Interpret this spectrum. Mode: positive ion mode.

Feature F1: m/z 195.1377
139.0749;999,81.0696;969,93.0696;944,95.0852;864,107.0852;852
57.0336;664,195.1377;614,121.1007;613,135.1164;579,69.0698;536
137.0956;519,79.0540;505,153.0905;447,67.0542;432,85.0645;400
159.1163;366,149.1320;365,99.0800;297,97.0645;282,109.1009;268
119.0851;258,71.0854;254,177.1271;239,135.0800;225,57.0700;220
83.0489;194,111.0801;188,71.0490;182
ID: Assigned ions: 139.0749 C8H11O2+, 95.0852 C7H11+, 93.0696 C7H9+, 81.0696 C6H9+. Ion formula C12H19O2+; adduct and structure open. RT 9.4 min.

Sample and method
Source given for the study: environmental samples
Study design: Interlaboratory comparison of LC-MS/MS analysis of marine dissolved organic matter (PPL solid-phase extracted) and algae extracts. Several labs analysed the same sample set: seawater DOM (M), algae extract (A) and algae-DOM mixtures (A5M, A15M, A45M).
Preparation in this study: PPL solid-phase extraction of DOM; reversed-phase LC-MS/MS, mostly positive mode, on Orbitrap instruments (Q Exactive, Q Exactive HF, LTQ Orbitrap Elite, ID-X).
Method: laboratory 16
Extract: PPL solid-phase extraction
Material: algae extract
Title: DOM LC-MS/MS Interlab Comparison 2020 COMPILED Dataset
Tags: Dissolved Organic Matter, interlab comparison
Repository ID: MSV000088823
